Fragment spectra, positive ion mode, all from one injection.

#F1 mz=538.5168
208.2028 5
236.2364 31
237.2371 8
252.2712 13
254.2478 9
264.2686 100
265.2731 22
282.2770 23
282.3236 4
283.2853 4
Ion C34H68NO3+, likely [M+H]+ of C34H67NO3; structure open. Class: Sphingolipids. tR 10.6 min.
Peak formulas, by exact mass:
236.2364 C16H30N+
252.2712 C17H34N+
254.2478 C16H32NO+
264.2686 C18H34N+
282.2770 C18H36NO+

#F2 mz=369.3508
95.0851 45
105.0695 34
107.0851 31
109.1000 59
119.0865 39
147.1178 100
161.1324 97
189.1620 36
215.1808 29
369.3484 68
Composition C27H45+; not identified further. Class: Steroids and steroid derivatives. tR 10.3 min.
Peak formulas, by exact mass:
95.0851 C7H11+
105.0695 C8H9+
107.0851 C8H11+
109.1000 C8H13+
119.0865 C9H11+
147.1178 C11H15+
161.1324 C12H17+
215.1808 C16H23+
369.3484 C27H45+ (precursor)

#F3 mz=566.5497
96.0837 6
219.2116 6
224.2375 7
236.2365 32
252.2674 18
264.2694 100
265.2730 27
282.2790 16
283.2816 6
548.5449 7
[M+H]+ of Cer 36:1;O2, C36H71NO3 (rule-based lipid annotation). tR 11.2 min.
Peak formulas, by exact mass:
219.2116 C16H27+
224.2375 C15H30N+
236.2365 C16H30N+
252.2674 C17H34N+
264.2694 C18H34N+
282.2790 C18H36NO+
548.5449 C36H70NO2+ loss of H2O

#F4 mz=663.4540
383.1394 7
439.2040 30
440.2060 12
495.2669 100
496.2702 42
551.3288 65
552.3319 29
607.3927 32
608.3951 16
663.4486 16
[M+H]+, C42H63O4P, CC(C)(C)c1cc(C(C)(C)C)ccc1OP(=O)(Oc1ccc(C(C)(C)C)cc1C(C)(C)C)Oc1ccc(C(C)(C)C)cc1C(C)(C)C, Tris(2,4-di-tert-butylphenyl)phosphate [level 2]. Compound class: Organic phosphoric acids and derivatives. tR 10.9 min.
Peak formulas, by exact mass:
383.1394 C22H24O4P+
439.2040 C26H32O4P+
495.2669 C30H40O4P+
551.3288 C34H48O4P+
607.3927 C38H56O4P+ loss of C4H8
663.4486 C42H64O4P+ (precursor)

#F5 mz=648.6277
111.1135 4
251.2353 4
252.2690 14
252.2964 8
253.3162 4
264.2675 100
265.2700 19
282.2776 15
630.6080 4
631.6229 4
ceramide; Cer 18:1;O2/24:1; C42H81NO3; [M+H]+. tR 13.1 min.
Peak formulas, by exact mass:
252.2690 C17H34N+
264.2675 C18H34N+
282.2776 C18H36NO+

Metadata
Source: Homo sapiens
MS platform: maXis
Study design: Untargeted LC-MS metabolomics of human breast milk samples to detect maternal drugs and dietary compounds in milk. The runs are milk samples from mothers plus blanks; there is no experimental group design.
Material: breast milk
Method: RPLC positive mode, maXis impact HD
Data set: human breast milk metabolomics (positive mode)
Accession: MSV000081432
